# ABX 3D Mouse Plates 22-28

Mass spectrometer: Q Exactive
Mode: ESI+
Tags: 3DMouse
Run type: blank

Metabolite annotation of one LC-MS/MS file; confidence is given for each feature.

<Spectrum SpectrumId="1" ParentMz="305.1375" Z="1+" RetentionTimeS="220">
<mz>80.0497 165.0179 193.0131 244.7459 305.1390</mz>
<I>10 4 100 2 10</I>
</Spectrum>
No confident match or formula.

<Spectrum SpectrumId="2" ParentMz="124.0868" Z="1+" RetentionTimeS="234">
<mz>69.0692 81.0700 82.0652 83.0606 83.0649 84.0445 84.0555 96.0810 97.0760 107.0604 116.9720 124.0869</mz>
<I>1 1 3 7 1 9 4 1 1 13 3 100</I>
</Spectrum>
Ion formula C6H10N3+; adduct and structure open. Class: Diazines. Estimated probability 1.00.
Fragment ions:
- m/z 69.0692 C5H9+ loss of CHN3
- m/z 82.0652 C5H8N+ loss of CH2N2
- m/z 83.0606 C4H7N2+ loss of C2H3N
- m/z 84.0555 C3H6N3+ loss of C3H4
- m/z 97.0760 C5H9N2+ loss of HCN
- m/z 107.0604 C6H7N2+ loss of NH3
- m/z 124.0869 C6H10N3+ precursor

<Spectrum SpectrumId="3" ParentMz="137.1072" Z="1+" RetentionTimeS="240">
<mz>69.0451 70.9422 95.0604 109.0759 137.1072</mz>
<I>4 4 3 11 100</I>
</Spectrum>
Ion C8H13N2+, likely [M+H]+ of C8H12N2; structure open. Estimated probability 0.93.
Fragment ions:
- m/z 69.0451 C3H5N2+ loss of C5H8
- m/z 95.0604 C5H7N2+ loss of C3H6
- m/z 109.0759 C6H9N2+ loss of C2H4
- m/z 137.1072 C8H13N2+ precursor
Candidates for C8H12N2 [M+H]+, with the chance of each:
- 0.12 2-Methyl-5-propylpyrazine, CCCc1cnc(C)cn1
- 0.04 1-ethyl-4-prop-2-enylpyrazole, C=CCc1cnn(CC)c1
- 0.84 none of these

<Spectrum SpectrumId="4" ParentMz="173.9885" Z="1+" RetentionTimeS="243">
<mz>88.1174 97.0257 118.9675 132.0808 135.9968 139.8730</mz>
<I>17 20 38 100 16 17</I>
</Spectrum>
No confident match or formula.

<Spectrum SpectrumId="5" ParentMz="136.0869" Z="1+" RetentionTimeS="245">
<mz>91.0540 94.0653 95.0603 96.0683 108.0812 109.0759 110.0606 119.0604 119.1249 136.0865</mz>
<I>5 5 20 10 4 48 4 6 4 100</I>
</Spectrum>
Ion formula C7H10N3+; adduct and structure open. Estimated probability 1.00.
Fragment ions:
- m/z 94.0653 C6H8N+ loss of CH2N2
- m/z 95.0603 C5H7N2+ loss of C2H3N
- m/z 109.0759 C6H9N2+ loss of HCN
- m/z 119.0604 C7H7N2+ loss of NH3
- m/z 136.0865 C7H10N3+ precursor

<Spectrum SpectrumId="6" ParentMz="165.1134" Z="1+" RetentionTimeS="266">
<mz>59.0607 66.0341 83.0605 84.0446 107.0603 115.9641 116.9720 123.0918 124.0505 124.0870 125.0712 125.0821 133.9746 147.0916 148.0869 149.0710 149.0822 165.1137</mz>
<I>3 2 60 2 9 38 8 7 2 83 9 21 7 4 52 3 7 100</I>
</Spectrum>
Ion formula C8H13N4+; adduct and structure open. Estimated probability 1.00.
Fragment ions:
- m/z 83.0605 C4H7N2+ loss of C4H6N2
- m/z 107.0603 C6H7N2+ loss of C2H6N2
- m/z 123.0918 C7H11N2+ loss of CH2N2
- m/z 124.0870 C6H10N3+ loss of C2H3N
- m/z 125.0821 C5H9N4+ loss of C3H4
- m/z 148.0869 C8H10N3+ loss of NH3
- m/z 149.0822 C7H9N4+ loss of CH4
- m/z 165.1137 C8H13N4+ precursor

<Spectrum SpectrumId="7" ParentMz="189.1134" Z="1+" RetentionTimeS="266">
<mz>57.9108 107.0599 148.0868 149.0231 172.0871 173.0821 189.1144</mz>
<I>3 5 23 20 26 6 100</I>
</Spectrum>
Ion formula C10H13N4+; adduct and structure open. Estimated probability 1.00.
Fragment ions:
- m/z 107.0599 C6H7N2+ loss of C4H6N2
- m/z 148.0868 C8H10N3+ loss of C2H3N
- m/z 172.0871 C10H10N3+ loss of NH3
- m/z 173.0821 C9H9N4+ loss of CH4
- m/z 189.1144 C10H13N4+ precursor

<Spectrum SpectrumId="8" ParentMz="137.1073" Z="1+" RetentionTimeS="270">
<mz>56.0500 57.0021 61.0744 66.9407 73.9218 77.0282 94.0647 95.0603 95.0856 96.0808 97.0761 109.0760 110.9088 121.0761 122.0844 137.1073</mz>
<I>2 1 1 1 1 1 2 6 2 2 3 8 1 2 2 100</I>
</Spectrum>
Ion formula C8H13N2+; adduct and structure open. Estimated probability 1.00.
Fragment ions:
- m/z 56.0500 C3H6N+ loss of C5H7N
- m/z 94.0647 C6H8N+ loss of C2H5N
- m/z 95.0603 C5H7N2+ loss of C3H6
- m/z 95.0856 C7H11+ loss of CH2N2
- m/z 96.0808 C6H10N+ loss of C2H3N
- m/z 97.0761 C5H9N2+ loss of C3H4
- m/z 109.0760 C6H9N2+ loss of C2H4
- m/z 121.0761 C7H9N2+ loss of CH4
- m/z 122.0844 C7H10N2+•
- m/z 137.1073 C8H13N2+ precursor

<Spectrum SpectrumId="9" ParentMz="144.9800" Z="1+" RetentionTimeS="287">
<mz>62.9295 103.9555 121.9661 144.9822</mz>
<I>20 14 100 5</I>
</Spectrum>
Unassigned.

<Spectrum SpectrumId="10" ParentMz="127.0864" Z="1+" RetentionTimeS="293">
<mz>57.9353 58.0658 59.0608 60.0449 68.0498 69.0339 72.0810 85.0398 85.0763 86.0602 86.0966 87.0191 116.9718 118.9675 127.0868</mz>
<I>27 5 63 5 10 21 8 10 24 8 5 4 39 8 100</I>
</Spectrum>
Ion C6H11N2O+, likely [M+H]+ of C6H10N2O; structure open. Estimated probability 0.92.
Fragment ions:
- m/z 58.0658 C3H8N+ loss of C3H3NO
- m/z 59.0608 C2H7N2+ loss of C4H4O
- m/z 60.0449 C2H6NO+ loss of C4H5N
- m/z 68.0498 C4H6N+ loss of C2H5NO
- m/z 69.0339 C4H5O+ loss of C2H6N2
- m/z 72.0810 C4H10N+ loss of C2HNO
- m/z 85.0398 C3H5N2O+ loss of C3H6
- m/z 85.0763 C4H9N2+ loss of C2H2O
- m/z 86.0602 C4H8NO+ loss of C2H3N
- m/z 127.0868 C6H11N2O+ precursor
Candidates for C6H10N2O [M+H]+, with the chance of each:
- 0.31 2,4-dimethyl-4,5-dihydro-1H-pyrimidin-6-one, CC1=NC(C)CC(=O)N1
- 0.03 2-methyl-1,4,5,6-tetrahydro-1,3-diazepin-7-one, CC1=NCCCC(=O)N1
- 0.66 none of these

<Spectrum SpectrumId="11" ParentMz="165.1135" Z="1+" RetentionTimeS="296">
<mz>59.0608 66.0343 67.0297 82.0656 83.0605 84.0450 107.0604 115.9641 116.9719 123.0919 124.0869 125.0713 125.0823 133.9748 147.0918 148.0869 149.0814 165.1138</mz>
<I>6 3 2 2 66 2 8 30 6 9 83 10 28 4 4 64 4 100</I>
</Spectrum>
Ion formula C8H13N4+; adduct and structure open. Estimated probability 1.00.
Fragment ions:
- m/z 59.0608 C2H7N2+ loss of C6H6N2
- m/z 83.0605 C4H7N2+ loss of C4H6N2
- m/z 107.0604 C6H7N2+ loss of C2H6N2
- m/z 123.0919 C7H11N2+ loss of CH2N2
- m/z 124.0869 C6H10N3+ loss of C2H3N
- m/z 125.0823 C5H9N4+ loss of C3H4
- m/z 148.0869 C8H10N3+ loss of NH3
- m/z 149.0814 C7H9N4+ loss of CH4
- m/z 165.1138 C8H13N4+ precursor

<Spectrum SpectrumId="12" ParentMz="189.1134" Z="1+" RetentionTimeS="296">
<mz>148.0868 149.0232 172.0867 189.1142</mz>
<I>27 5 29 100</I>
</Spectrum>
Ion formula C10H13N4+; adduct and structure open. Estimated probability 1.00.
Fragment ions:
- m/z 148.0868 C8H10N3+ loss of C2H3N
- m/z 172.0867 C10H10N3+ loss of NH3
- m/z 189.1142 C10H13N4+ precursor

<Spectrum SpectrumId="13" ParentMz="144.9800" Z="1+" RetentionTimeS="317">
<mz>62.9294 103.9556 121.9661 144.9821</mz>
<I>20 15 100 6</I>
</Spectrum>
No confident match or formula.

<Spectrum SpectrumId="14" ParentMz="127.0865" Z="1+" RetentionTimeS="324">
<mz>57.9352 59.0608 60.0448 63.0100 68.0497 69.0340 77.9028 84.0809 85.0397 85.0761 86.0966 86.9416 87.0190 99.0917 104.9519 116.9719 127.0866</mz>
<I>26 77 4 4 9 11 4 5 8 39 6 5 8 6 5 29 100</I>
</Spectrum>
Ion C6H11N2O+, likely [M+H]+ of C6H10N2O; structure open. Estimated probability 0.91.
Fragment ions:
- m/z 59.0608 C2H7N2+ loss of C4H4O
- m/z 60.0448 C2H6NO+ loss of C4H5N
- m/z 68.0497 C4H6N+ loss of C2H5NO
- m/z 69.0340 C4H5O+ loss of C2H6N2
- m/z 84.0809 C5H10N+ loss of HNCO
- m/z 85.0397 C3H5N2O+ loss of C3H6
- m/z 85.0761 C4H9N2+ loss of C2H2O
- m/z 99.0917 C5H11N2+ loss of CO
- m/z 127.0866 C6H11N2O+ precursor
Candidates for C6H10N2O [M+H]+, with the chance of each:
- 0.31 2,4-dimethyl-4,5-dihydro-1H-pyrimidin-6-one, CC1=NC(C)CC(=O)N1
- 0.03 2-methyl-1,4,5,6-tetrahydro-1,3-diazepin-7-one, CC1=NCCCC(=O)N1
- 0.66 none of these

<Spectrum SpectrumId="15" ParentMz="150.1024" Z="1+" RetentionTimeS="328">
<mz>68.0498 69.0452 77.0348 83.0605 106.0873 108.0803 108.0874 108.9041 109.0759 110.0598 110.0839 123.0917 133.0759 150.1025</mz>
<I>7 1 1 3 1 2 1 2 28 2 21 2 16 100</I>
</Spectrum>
Ion formula C8H12N3+; adduct and structure open. Estimated probability 1.00.
Fragment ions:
- m/z 68.0498 C4H6N+ loss of C4H6N2
- m/z 69.0452 C3H5N2+ loss of C5H7N
- m/z 83.0605 C4H7N2+ loss of C4H5N
- m/z 108.0803 C7H10N+ loss of CH2N2
- m/z 109.0759 C6H9N2+ loss of C2H3N
- m/z 123.0917 C7H11N2+ loss of HCN
- m/z 133.0759 C8H9N2+ loss of NH3
- m/z 150.1025 C8H12N3+ precursor

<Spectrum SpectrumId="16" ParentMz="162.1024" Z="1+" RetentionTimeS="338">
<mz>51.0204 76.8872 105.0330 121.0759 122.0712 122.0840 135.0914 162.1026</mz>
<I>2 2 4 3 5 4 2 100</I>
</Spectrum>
Ion formula C9H12N3+; adduct and structure open. Estimated probability 1.00.
Fragment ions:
- m/z 105.0330 C5H3N3+•
- m/z 121.0759 C7H9N2+ loss of C2H3N
- m/z 122.0712 C6H8N3+ loss of C3H4
- m/z 122.0840 C7H10N2+•
- m/z 135.0914 C8H11N2+ loss of HCN
- m/z 162.1026 C9H12N3+ precursor

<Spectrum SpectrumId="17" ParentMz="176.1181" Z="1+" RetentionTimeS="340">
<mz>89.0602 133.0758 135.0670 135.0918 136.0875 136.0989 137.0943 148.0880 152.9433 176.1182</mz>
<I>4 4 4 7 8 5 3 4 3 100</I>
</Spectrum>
Ion formula C10H14N3+; adduct and structure open. Estimated probability 0.97.
Fragment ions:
- m/z 133.0758 C8H9N2+ loss of C2H5N
- m/z 135.0918 C8H11N2+ loss of C2H3N
- m/z 136.0875 C7H10N3+ loss of C3H4
- m/z 136.0989 C8H12N2+•
- m/z 137.0943 C7H11N3+•
- m/z 176.1182 C10H14N3+ precursor

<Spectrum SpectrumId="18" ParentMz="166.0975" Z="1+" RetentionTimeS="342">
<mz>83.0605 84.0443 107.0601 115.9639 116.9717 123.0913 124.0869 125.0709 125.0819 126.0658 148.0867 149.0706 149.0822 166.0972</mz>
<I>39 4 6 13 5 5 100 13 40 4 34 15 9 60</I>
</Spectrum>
Ion formula C8H12N3O+; adduct and structure open. Estimated probability 1.00.
Fragment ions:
- m/z 83.0605 C4H7N2+ loss of C4H5NO
- m/z 84.0443 C4H6NO+ loss of C4H6N2
- m/z 107.0601 C6H7N2+ loss of C2H5NO
- m/z 123.0913 C7H11N2+ loss of HNCO
- m/z 124.0869 C6H10N3+ loss of C2H2O
- m/z 125.0709 C6H9N2O+ loss of C2H3N
- m/z 148.0867 C8H10N3+ loss of H2O
- m/z 149.0706 C8H9N2O+ loss of NH3
- m/z 166.0972 C8H12N3O+ precursor

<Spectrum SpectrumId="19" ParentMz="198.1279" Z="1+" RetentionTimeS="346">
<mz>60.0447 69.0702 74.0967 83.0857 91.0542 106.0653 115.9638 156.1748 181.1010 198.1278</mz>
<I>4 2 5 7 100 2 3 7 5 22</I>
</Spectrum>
Ion formula C14H16N+; adduct and structure open. Estimated probability 1.00.
Fragment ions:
- m/z 83.0857 C6H11+ loss of C8H5N
- m/z 91.0542 C7H7+ loss of C7H9N
- m/z 181.1010 C14H13+ loss of NH3
- m/z 198.1278 C14H16N+ precursor

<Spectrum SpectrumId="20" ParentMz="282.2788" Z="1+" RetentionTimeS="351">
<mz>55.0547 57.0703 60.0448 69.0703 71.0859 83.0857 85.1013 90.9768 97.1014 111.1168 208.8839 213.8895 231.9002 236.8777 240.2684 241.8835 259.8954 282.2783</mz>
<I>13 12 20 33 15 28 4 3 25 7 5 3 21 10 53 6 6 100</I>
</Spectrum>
Ion formula C18H36NO+; adduct and structure open. Estimated probability 1.00.
Fragment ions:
- m/z 55.0547 C4H7+
- m/z 57.0703 C4H9+
- m/z 60.0448 C2H6NO+
- m/z 69.0703 C5H9+
- m/z 71.0859 C5H11+
- m/z 83.0857 C6H11+ loss of C12H25NO
- m/z 85.1013 C6H13+ loss of C12H23NO
- m/z 97.1014 C7H13+ loss of C11H23NO
- m/z 111.1168 C8H15+ loss of C10H21NO
- m/z 240.2684 C16H34N+ loss of C2H2O
- m/z 282.2783 C18H36NO+ precursor
Candidates, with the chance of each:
- 0.09 CCCCCCC=CCCCCCCCCNC(C)=O as [M+H]+ (in silico)
- 0.03 N-[(2S,3R)-3-hydroxyhexadecan-2-yl]acetamide, CCCCCCCCCCCCCC(O)C(C)NC(C)=O as [M+H-H2O]+
- 0.88 none of these

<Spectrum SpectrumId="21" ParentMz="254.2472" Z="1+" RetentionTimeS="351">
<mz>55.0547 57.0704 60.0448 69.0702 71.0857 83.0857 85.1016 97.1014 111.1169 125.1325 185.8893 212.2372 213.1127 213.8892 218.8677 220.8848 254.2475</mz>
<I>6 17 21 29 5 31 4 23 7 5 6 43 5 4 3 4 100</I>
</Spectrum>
Ion formula C16H32NO+; adduct and structure open. Estimated probability 1.00.
Fragment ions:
- m/z 55.0547 C4H7+ loss of C12H25NO
- m/z 57.0704 C4H9+ loss of C12H23NO
- m/z 60.0448 C2H6NO+ loss of C14H26
- m/z 69.0702 C5H9+ loss of C11H23NO
- m/z 71.0857 C5H11+ loss of C11H21NO
- m/z 83.0857 C6H11+ loss of C10H21NO
- m/z 85.1016 C6H13+ loss of C10H19NO
- m/z 97.1014 C7H13+ loss of C9H19NO
- m/z 111.1169 C8H15+ loss of C8H17NO
- m/z 125.1325 C9H17+ loss of C7H15NO
- m/z 212.2372 C14H30N+ loss of C2H2O
- m/z 254.2475 C16H32NO+ precursor

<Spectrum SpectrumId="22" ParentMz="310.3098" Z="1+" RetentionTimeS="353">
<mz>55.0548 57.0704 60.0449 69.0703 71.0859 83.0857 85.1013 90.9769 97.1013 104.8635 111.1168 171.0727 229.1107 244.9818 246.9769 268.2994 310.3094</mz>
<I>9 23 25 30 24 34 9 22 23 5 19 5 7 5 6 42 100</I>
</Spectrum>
Ion formula C20H40NO+; adduct and structure open. Estimated probability 1.00.
Fragment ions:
- m/z 55.0548 C4H7+
- m/z 57.0704 C4H9+
- m/z 60.0449 C2H6NO+
- m/z 69.0703 C5H9+
- m/z 71.0859 C5H11+
- m/z 83.0857 C6H11+
- m/z 85.1013 C6H13+
- m/z 97.1013 C7H13+
- m/z 111.1168 C8H15+ loss of C12H25NO
- m/z 268.2994 C18H38N+ loss of C2H2O
- m/z 310.3094 C20H40NO+ precursor
Candidates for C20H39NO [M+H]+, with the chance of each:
- 0.30 N-[(Z)-octadec-9-enyl]acetamide, CCCCCCCCC=CCCCCCCCCNC(C)=O
- 0.70 none of these

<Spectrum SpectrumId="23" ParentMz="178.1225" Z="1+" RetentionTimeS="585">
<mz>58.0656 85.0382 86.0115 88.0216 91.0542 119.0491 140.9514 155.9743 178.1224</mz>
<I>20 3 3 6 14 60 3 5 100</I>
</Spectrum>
Ion formula C11H16NO+; adduct and structure open. Estimated probability 1.00.
Fragment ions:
- m/z 58.0656 C3H8N+ loss of C8H8O
- m/z 91.0542 C7H7+ loss of C4H9NO
- m/z 119.0491 C8H7O+ loss of C3H9N
- m/z 178.1224 C11H16NO+ precursor
Candidates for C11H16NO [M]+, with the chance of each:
- 0.18 (3-formylphenyl)methyl-trimethylazanium, C[N+](C)(C)Cc1cccc(C=O)c1
- 0.18 (2-formylphenyl)methyl-trimethylazanium, C[N+](C)(C)Cc1ccccc1C=O
- 0.16 trimethyl(phenacyl)azanium, C[N+](C)(C)CC(=O)c1ccccc1
- 0.04 (4-formylphenyl)methyl-trimethylazanium, C[N+](C)(C)Cc1ccc(C=O)cc1
- 0.44 none of these

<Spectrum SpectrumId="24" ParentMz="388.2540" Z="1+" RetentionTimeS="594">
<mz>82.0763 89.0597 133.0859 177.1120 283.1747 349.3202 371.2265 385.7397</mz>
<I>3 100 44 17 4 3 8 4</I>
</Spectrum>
Octaethylene glycol, OCCOCCOCCOCCOCCOCCOCCOCCO or a close isomer (C16H34O9, [M+NH4]+). Class: Organooxygen compounds. Estimated probability 0.92.
Fragment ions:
- m/z 89.0597 C4H9O2+
- m/z 133.0859 C6H13O3+
- m/z 177.1120 C8H17O4+
- m/z 283.1747 C12H27O7+ loss of C4H11NO2
- m/z 371.2265 C16H35O9+ loss of NH3
Candidates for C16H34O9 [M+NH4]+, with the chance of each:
- 0.45 Octaethylene glycol, OCCOCCOCCOCCOCCOCCOCCOCCO
- 0.55 none of these

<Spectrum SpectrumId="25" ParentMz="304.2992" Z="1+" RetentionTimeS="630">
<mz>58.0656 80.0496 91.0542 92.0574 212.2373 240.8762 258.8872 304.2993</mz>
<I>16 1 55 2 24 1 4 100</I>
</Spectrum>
Benzododecinium, CCCCCCCCCCCC[N+](C)(C)Cc1ccccc1 or a close isomer (C21H38N, [M]+). Estimated probability 0.95.
Fragment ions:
- m/z 58.0656 C3H8N+
- m/z 91.0542 C7H7+
- m/z 212.2373 C14H30N+ loss of C7H8
- m/z 304.2993 C21H38N+ precursor
Candidates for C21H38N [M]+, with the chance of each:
- 0.48 Benzododecinium, CCCCCCCCCCCC[N+](C)(C)Cc1ccccc1
- 0.52 none of these

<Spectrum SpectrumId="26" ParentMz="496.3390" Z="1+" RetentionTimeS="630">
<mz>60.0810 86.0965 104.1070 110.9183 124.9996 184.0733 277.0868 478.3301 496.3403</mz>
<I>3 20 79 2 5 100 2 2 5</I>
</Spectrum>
[M+H]+ of LPC 16:0, C24H50NO7P (rule-based lipid annotation).
Fragment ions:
- m/z 86.0965 C5H12N+
- m/z 104.1070 C5H14NO+
- m/z 124.9996 C2H6O4P+
- m/z 184.0733 C5H15NO4P+
- m/z 496.3403 C24H51NO7P+ precursor

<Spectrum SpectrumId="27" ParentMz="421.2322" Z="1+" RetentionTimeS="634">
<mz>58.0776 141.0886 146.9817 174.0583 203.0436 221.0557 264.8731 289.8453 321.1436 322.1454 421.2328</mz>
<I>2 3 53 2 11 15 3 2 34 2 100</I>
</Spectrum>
Ion C18H39NaO7P+, likely [M+Na]+ of C18H39O7P; structure open. Class: Organic phosphoric acids and derivatives. Estimated probability 1.00.
Fragment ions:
- m/z 141.0886 C6H14NaO2+
- m/z 146.9817 C2H5NaO4P+
- m/z 203.0436 C6H13NaO4P+
- m/z 221.0557 C6H15NaO5P+
- m/z 321.1436 C12H27NaO6P+ loss of C6H12O
- m/z 421.2328 C18H39NaO7P+ precursor

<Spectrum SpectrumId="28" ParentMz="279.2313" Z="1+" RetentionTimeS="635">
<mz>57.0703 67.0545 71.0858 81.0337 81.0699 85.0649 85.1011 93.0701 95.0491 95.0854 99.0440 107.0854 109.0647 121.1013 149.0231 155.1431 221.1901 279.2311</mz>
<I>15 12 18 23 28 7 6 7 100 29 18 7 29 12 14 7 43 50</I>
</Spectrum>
Ion formula C18H31O2+; adduct and structure open. Estimated probability 0.99.
Fragment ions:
- m/z 57.0703 C4H9+
- m/z 67.0545 C5H7+
- m/z 71.0858 C5H11+
- m/z 81.0337 C5H5O+ loss of C13H26O
- m/z 81.0699 C6H9+ loss of C12H22O2
- m/z 85.0649 C5H9O+ loss of C13H22O
- m/z 85.1011 C6H13+ loss of C12H18O2
- m/z 93.0701 C7H9+ loss of C11H22O2
- m/z 95.0491 C6H7O+ loss of C12H24O
- m/z 95.0854 C7H11+ loss of C11H20O2
- m/z 99.0440 C5H7O2+ loss of C13H24
- m/z 107.0854 C8H11+ loss of C10H20O2
- m/z 109.0647 C7H9O+ loss of C11H22O
- m/z 121.1013 C9H13+ loss of C9H18O2
- m/z 155.1431 C10H19O+ loss of C8H12O
- m/z 221.1901 C15H25O+ loss of C3H6O
- m/z 279.2311 C18H31O2+ precursor

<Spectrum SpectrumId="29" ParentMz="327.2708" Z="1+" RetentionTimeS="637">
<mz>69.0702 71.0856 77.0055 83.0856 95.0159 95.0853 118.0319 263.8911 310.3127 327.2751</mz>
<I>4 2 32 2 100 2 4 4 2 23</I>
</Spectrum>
No annotation.
